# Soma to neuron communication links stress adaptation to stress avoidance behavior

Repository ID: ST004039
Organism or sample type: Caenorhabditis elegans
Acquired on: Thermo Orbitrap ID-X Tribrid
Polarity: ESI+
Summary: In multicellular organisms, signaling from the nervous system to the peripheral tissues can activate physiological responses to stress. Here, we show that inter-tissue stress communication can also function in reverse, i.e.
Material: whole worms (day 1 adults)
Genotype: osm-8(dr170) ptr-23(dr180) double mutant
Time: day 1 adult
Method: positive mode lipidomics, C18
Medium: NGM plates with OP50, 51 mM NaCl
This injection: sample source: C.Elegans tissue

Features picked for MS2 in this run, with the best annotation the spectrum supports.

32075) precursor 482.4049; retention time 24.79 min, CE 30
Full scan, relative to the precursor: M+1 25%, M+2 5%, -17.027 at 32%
89.0594 = 100
133.0857 = 91
283.1747 = 49 "C12H27O7+"
177.1126 = 29
93.9129 = 11
100.9581 = 10
80.9097 = 9
-> Ion C25H56NO7+, likely [M+NH4]+ of C25H52O7; structure open. Class: Organooxygen compounds.
Structure candidates for C25H52O7 [M+NH4]+, most likely first: CCCCCCCCCCCCCOCCOCCOCCOCCOCCOCCO, p=28% | CCCCCCCCCCCC(C)OCCOCCOCCOCCOCCOCCO (in silico), p=6% | other, p=66%

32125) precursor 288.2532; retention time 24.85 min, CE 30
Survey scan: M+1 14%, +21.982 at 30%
106.0861 = 100 "C4H12NO2+"
88.0755 = 44 "C4H10NO+"
227.2003 = 24 "C14H27O2+ loss of C2H7NO"
288.2535 = 18 "precursor"
270.2426 = 4 "C16H32NO2+ loss of H2O"
-> Putatively Lauryl diethanolamide (C16H33NO3, [M+H]+): CCCCCCCCCCCC(=O)N(CCO)CCO The spectrum does not place double bonds or branches. Belongs to Lipids and lipid-like molecules > Fatty Acyls.

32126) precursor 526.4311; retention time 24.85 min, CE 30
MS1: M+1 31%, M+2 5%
133.0858 = 100
89.0594 = 92
327.2003 = 33 "C14H31O8+"
177.1122 = 31
90.8964 = 7
353.2575 = 7
-> Ion C27H60NO8+, likely [M+NH4]+ of C27H56O8; structure open. Class: Organooxygen compounds.
Structure candidates for C27H56O8 [M+NH4]+, most likely first: CCCCCCCCCCCCCOCCOCCOCCOCCOCCOCCOCCO, p=19% | CCCCCCCCCCCC(C)OCCOCCOCCOCCOCCOCCOCCO (in silico), p=10% | other, p=71%

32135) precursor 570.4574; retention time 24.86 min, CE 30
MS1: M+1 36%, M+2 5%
133.0857 = 100 "C6H13O3+"
89.0595 = 89 "C4H9O2+"
177.1119 = 29 "C8H17O4+"
371.2274 = 21 "C16H35O9+"
327.2011 = 4 "C14H31O8+"
87.0439 = 4 "C4H7O2+"
221.1384 = 3
131.0699 = 3
283.1748 = 3
-> Ion C29H64NO9+, likely [M+NH4]+ of C29H60O9; structure open. Class: Organooxygen compounds.
Structure candidates for C29H60O9 [M+NH4]+, most likely first: CCCCCCCCCCCC(C)OCCOCCOCCOCCOCCOCCOCCOCCO, p=26% | CCCCCCCCCCCCCOCCOCCOCCOCCOCCOCCOCCOCCO, p=14% | CCCCCCCCCCC(CC)OCCOCCOCCOCCOCCOCCOCCOCCO (in silico), p=4% | CCCCCCC(CCCCCC)OCCOCCOCCOCCOCCOCCOCCOCCO (in silico), p=3% | other, p=53%

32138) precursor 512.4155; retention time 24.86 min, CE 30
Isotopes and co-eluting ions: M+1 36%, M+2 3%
133.0856 = 100 "C6H13O3+"
89.0594 = 90 "C4H9O2+"
327.2025 = 36
283.2621 = 19
177.1119 = 17 "C8H17O4+"
195.1739 = 16 "C13H23O+"
-> Ion C26H58NO8+, likely [M+NH4]+ of C26H54O8; structure open. Class: Organooxygen compounds.
Structure candidates for C26H54O8 [M+NH4]+, most likely first: Dodecylheptaglycol, CCCCCCCCCCCCOCCOCCOCCOCCOCCOCCOCCO, p=30% | CCCCCCCCCCC(C)OCCOCCOCCOCCOCCOCCOCCO (in silico), p=5% | other, p=65%

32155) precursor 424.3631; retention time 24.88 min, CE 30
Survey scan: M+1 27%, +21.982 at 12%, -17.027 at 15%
239.1492 = 100 "C10H23O6+"
133.0862 = 84
88.1119 = 71
89.0595 = 68
278.2173 = 43
-> Composition C22H50NO6+; not identified further. Class: Organooxygen compounds.

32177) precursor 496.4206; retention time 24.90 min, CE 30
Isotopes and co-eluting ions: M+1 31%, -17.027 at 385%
89.0595 = 100
133.0855 = 73
283.1753 = 35 "C12H27O7+"
455.8494 = 17
119.9851 = 16
177.1119 = 15
-> Ion C26H58NO7+, likely [M+NH4]+ of C26H54O7; structure open. Class: Organooxygen compounds.
Structure candidates for C26H54O7 [M+NH4]+, most likely first: 3,6,9,12,15,18-Hexaoxadotriacontan-1-ol, CCCCCCCCCCCCCCOCCOCCOCCOCCOCCOCCO, p=30% | CCCCCCCCCCCCC(C)OCCOCCOCCOCCOCCOCCO (in silico), p=7% | other, p=63%

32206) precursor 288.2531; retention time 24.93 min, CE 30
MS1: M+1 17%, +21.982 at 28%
106.0860 = 100 "C4H12NO2+"
88.0755 = 48 "C4H10NO+"
227.2003 = 24 "C14H27O2+ loss of C2H7NO"
288.2531 = 17 "precursor"
270.2432 = 4 "C16H32NO2+ loss of H2O"
70.0649 = 3 "C4H8N+"
-> C16H33NO3, seen as [M+H]+. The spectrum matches Lauryl diethanolamide, CCCCCCCCCCCC(=O)N(CCO)CCO (MSI level 2). The spectrum does not place double bonds or branches. Class: Fatty Acyls.

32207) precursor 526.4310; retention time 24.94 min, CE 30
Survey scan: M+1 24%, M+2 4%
89.0595 = 100
133.0856 = 87
177.1123 = 25
327.2010 = 24 "C14H31O8+"
221.1386 = 8
292.2139 = 8
283.1731 = 7
193.9045 = 7
200.8982 = 6
-> Ion C27H60NO8+, likely [M+NH4]+ of C27H56O8; structure open. Class: Organooxygen compounds.
Structure candidates for C27H56O8 [M+NH4]+, most likely first: CCCCCCCCCCCCCOCCOCCOCCOCCOCCOCCOCCO, p=19% | CCCCCCCCCCCC(C)OCCOCCOCCOCCOCCOCCOCCO (in silico), p=10% | other, p=71%

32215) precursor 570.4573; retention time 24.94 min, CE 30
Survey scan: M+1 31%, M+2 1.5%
89.0596 = 100 "C4H9O2+"
133.0856 = 100 "C6H13O3+"
177.1126 = 29 "C8H17O4+"
371.2264 = 11 "C16H35O9+"
232.1340 = 7
62.9504 = 7
-> Ion C29H64NO9+, likely [M+NH4]+ of C29H60O9; structure open. Class: Organooxygen compounds.
Structure candidates for C29H60O9 [M+NH4]+, most likely first: CCCCCCCCCCCC(C)OCCOCCOCCOCCOCCOCCOCCOCCO, p=26% | CCCCCCCCCCCCCOCCOCCOCCOCCOCCOCCOCCOCCO, p=14% | CCCCCCCCCCC(CC)OCCOCCOCCOCCOCCOCCOCCOCCO (in silico), p=4% | CCCCCCC(CCCCCC)OCCOCCOCCOCCOCCOCCOCCOCCO (in silico), p=3% | other, p=53%

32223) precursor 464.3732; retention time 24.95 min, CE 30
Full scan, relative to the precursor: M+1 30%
74.0963 = 100 "C4H12N+"
88.1117 = 10 "C5H14N+"
72.9645 = 8
365.1718 = 7
310.0919 = 7
-> Composition C28H50NO4+; not identified further.

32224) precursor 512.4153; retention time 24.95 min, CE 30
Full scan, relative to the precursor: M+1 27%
133.0857 = 100 "C6H13O3+"
89.0595 = 73 "C4H9O2+"
327.2010 = 28 "C14H31O8+"
177.1118 = 27 "C8H17O4+"
92.0796 = 13
255.8603 = 12
148.0090 = 11
-> Ion C26H58NO8+, likely [M+NH4]+ of C26H54O8; structure open. Class: Organooxygen compounds.
Structure candidates for C26H54O8 [M+NH4]+, most likely first: Dodecylheptaglycol, CCCCCCCCCCCCOCCOCCOCCOCCOCCOCCOCCO, p=30% | CCCCCCCCCCC(C)OCCOCCOCCOCCOCCOCCOCCO (in silico), p=5% | other, p=65%

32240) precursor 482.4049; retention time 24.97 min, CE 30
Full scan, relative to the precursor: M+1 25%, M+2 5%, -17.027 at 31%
133.0856 = 100
89.0596 = 96
283.1747 = 56 "C12H27O7+"
177.1111 = 18
52.0051 = 12
110.0495 = 11
95.9233 = 10
133.0289 = 10
-> Ion C25H56NO7+, likely [M+NH4]+ of C25H52O7; structure open. Class: Organooxygen compounds.
Structure candidates for C25H52O7 [M+NH4]+, most likely first: CCCCCCCCCCCCCOCCOCCOCCOCCOCCOCCO, p=28% | CCCCCCCCCCCC(C)OCCOCCOCCOCCOCCOCCO (in silico), p=6% | other, p=66%

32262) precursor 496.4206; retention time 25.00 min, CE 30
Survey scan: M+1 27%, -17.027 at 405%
89.0596 = 100
133.0860 = 85
283.1758 = 47
177.1135 = 25
195.1249 = 18 "C11H17NO2+•"
409.7463 = 15
239.1490 = 15 "C10H23O6+"
-> Composition C26H58NO7+; not identified further. Class: Organooxygen compounds.

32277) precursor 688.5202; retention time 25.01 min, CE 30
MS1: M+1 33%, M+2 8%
89.0597 = 100 "C4H9O2+"
133.0860 = 75 "C6H13O3+"
177.1136 = 23 "C11H15NO+•"
301.2203 = 20
493.8019 = 17
-> Composition C34H74NO12+; not identified further. Class: Organooxygen compounds.

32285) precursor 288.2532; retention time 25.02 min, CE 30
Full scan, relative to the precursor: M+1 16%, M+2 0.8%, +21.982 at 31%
106.0861 = 100 "C4H12NO2+"
88.0755 = 46 "C4H10NO+"
227.2004 = 24 "C14H27O2+ loss of C2H7NO"
288.2535 = 17 "precursor"
270.2431 = 3 "C16H32NO2+ loss of H2O"
-> Lauryl diethanolamide, C16H33NO3, [M+H]+, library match (level 2). SMILES CCCCCCCCCCCC(=O)N(CCO)CCO The spectrum does not place double bonds or branches. (Lipids and lipid-like molecules > Fatty Acyls)

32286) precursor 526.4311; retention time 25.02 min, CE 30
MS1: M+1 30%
133.0857 = 100
89.0595 = 76
327.2001 = 22 "C14H31O8+"
177.1120 = 21
283.1740 = 7 "C12H27O7+"
212.1566 = 6
239.1494 = 6 "C10H23O6+"
221.8170 = 5
-> Ion C27H60NO8+, likely [M+NH4]+ of C27H56O8; structure open. Class: Organooxygen compounds.
Structure candidates for C27H56O8 [M+NH4]+, most likely first: CCCCCCCCCCCCCOCCOCCOCCOCCOCCOCCOCCO, p=19% | CCCCCCCCCCCC(C)OCCOCCOCCOCCOCCOCCOCCO (in silico), p=10% | other, p=71%

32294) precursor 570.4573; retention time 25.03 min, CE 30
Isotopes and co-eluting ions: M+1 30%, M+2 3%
133.0857 = 100 "C6H13O3+"
89.0595 = 92 "C4H9O2+"
177.1119 = 33 "C8H17O4+"
371.2272 = 24 "C16H35O9+"
87.0437 = 5 "C4H7O2+"
221.1382 = 4 "C10H21O5+"
327.2008 = 4 "C14H31O8+"
283.1755 = 4
-> Ion C29H64NO9+, likely [M+NH4]+ of C29H60O9; structure open. Class: Organooxygen compounds.
Structure candidates for C29H60O9 [M+NH4]+, most likely first: CCCCCCCCCCCC(C)OCCOCCOCCOCCOCCOCCOCCOCCO, p=26% | CCCCCCCCCCCCCOCCOCCOCCOCCOCCOCCOCCOCCO, p=14% | CCCCCCCCCCC(CC)OCCOCCOCCOCCOCCOCCOCCOCCO (in silico), p=4% | CCCCCCC(CCCCCC)OCCOCCOCCOCCOCCOCCOCCOCCO (in silico), p=3% | other, p=53%

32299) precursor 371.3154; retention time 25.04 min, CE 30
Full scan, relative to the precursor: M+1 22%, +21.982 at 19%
129.0547 = 100 "C6H9O3+"
111.0442 = 69 "C6H7O2+"
119.9135 = 66
125.9980 = 61
-> Composition C22H43O4+; not identified further.

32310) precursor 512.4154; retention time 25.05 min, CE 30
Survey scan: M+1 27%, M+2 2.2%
89.0596 = 100 "C4H9O2+"
133.0858 = 83 "C6H13O3+"
177.1117 = 24 "C8H17O4+"
327.2009 = 22 "C14H31O8+"
143.8933 = 13
214.8113 = 13
251.9523 = 12
118.0561 = 11
-> Ion C26H58NO8+, likely [M+NH4]+ of C26H54O8; structure open. Class: Organooxygen compounds.
Structure candidates for C26H54O8 [M+NH4]+, most likely first: Dodecylheptaglycol, CCCCCCCCCCCCOCCOCCOCCOCCOCCOCCOCCO, p=30% | CCCCCCCCCCC(C)OCCOCCOCCOCCOCCOCCOCCO (in silico), p=5% | other, p=65%

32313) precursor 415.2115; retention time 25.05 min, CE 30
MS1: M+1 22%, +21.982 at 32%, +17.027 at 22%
119.0855 = 100 "C9H11+"
252.8111 = 17
233.9910 = 16
203.1812 = 16
-> Composition C24H31O6+; not identified further.
Structure candidates, most likely first: Schizandrin, COc1cc2c(c(OC)c1OC)-c1c(cc(OC)c(OC)c1OC)CC(C)(O)C(C)C2 as [M+H-H2O]+, p=30% | CCc1ccc(C2OC3COC(c4ccc(CC)cc4)OC3C(C(O)CO)O2)cc1 as [M+H]+, p=3% | other, p=67%

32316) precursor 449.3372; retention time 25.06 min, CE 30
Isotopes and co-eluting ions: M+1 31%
59.0603 = 100 "C2H7N2+"
60.0806 = 3
-> Composition C26H45N2O4+; not identified further.

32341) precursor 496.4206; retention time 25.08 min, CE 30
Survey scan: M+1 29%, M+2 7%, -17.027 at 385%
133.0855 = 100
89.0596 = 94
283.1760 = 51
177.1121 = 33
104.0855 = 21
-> Ion C26H58NO7+, likely [M+NH4]+ of C26H54O7; structure open. Class: Organooxygen compounds.
Structure candidates for C26H54O7 [M+NH4]+, most likely first: 3,6,9,12,15,18-Hexaoxadotriacontan-1-ol, CCCCCCCCCCCCCCOCCOCCOCCOCCOCCOCCO, p=30% | CCCCCCCCCCCCC(C)OCCOCCOCCOCCOCCOCCO (in silico), p=7% | other, p=63%

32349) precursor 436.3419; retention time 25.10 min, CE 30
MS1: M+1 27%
149.0231 = 100 "C8H5O3+"
167.0336 = 23 "C8H7O4+"
71.0854 = 15 "C5H11+"
57.0698 = 9 "C4H9+"
-> Ion C26H46NO4+, likely [M+NH4]+ of C26H42O4; structure open. Class: Benzene and substituted derivatives.

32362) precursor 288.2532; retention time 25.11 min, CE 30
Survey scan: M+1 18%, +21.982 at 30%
106.0861 = 100 "C4H12NO2+"
88.0755 = 44 "C4H10NO+"
227.2004 = 23 "C14H27O2+ loss of C2H7NO"
288.2535 = 17 "precursor"
270.2434 = 3
-> C16H33NO3, seen as [M+H]+. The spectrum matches Lauryl diethanolamide, CCCCCCCCCCCC(=O)N(CCO)CCO (MSI level 2). Chain, branch and double-bond positions are not determined. Compound class: Lipids and lipid-like molecules / Fatty Acyls.

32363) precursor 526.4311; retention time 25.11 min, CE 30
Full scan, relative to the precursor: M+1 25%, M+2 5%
133.0856 = 100
89.0594 = 87
327.2015 = 38 "C14H31O8+"
177.1121 = 21
76.8879 = 9
81.0127 = 7
-> Ion C27H60NO8+, likely [M+NH4]+ of C27H56O8; structure open. Class: Organooxygen compounds.
Structure candidates for C27H56O8 [M+NH4]+, most likely first: CCCCCCCCCCCCCOCCOCCOCCOCCOCCOCCOCCO, p=19% | CCCCCCCCCCCC(C)OCCOCCOCCOCCOCCOCCOCCO (in silico), p=10% | other, p=71%

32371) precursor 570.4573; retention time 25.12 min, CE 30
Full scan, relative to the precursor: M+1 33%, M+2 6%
133.0857 = 100 "C6H13O3+"
89.0595 = 87 "C4H9O2+"
177.1121 = 29 "C8H17O4+"
371.2277 = 20 "C16H35O9+"
87.0438 = 4 "C4H7O2+"
327.2014 = 4
283.1749 = 4
221.1388 = 3
-> Ion C29H64NO9+, likely [M+NH4]+ of C29H60O9; structure open. Class: Organooxygen compounds.
Structure candidates for C29H60O9 [M+NH4]+, most likely first: CCCCCCCCCCCC(C)OCCOCCOCCOCCOCCOCCOCCOCCO, p=26% | CCCCCCCCCCCCCOCCOCCOCCOCCOCCOCCOCCOCCO, p=14% | CCCCCCCCCCC(CC)OCCOCCOCCOCCOCCOCCOCCOCCO (in silico), p=4% | CCCCCCC(CCCCCC)OCCOCCOCCOCCOCCOCCOCCOCCO (in silico), p=3% | other, p=53%

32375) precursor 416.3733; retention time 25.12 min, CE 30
119.0853 = 100 "C9H11+"
355.7547 = 55
88.1117 = 46 "C5H14N+"
329.8663 = 45
-> Composition C24H50NO4+; not identified further.
Structure candidates for C24H46O4 [M+NH4]+, most likely first: Dilauroyl peroxide, CCCCCCCCCCCC(=O)OOC(=O)CCCCCCCCCCC, p=30% | other, p=70%

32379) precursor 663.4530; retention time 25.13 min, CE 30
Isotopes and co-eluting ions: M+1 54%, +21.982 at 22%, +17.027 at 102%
495.2659 = 100 "C30H40O4P+"
551.3293 = 52
439.2007 = 25
607.3925 = 15
663.4614 = 14
383.1408 = 5 "C22H24O4P+"
162.1950 = 4
-> [M+H]+, C42H63O4P, CC(C)(C)c1ccc(OP(=O)(Oc2ccc(C(C)(C)C)cc2C(C)(C)C)Oc2ccc(C(C)(C)C)cc2C(C)(C)C)c(C(C)(C)C)c1, Tris(2,4-di-tert-butylphenyl)phosphate [level 2]. Class: Organic acids and derivatives > Organic phosphoric acids and derivatives.

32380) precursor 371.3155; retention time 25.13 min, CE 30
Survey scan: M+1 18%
129.0540 = 100 "C6H9O3+"
66.0840 = 57
111.0439 = 54 "C6H7O2+"
367.1519 = 53
101.0597 = 48 "C5H9O2+"
72.9853 = 47
126.0844 = 41
-> Composition C22H43O4+; not identified further.
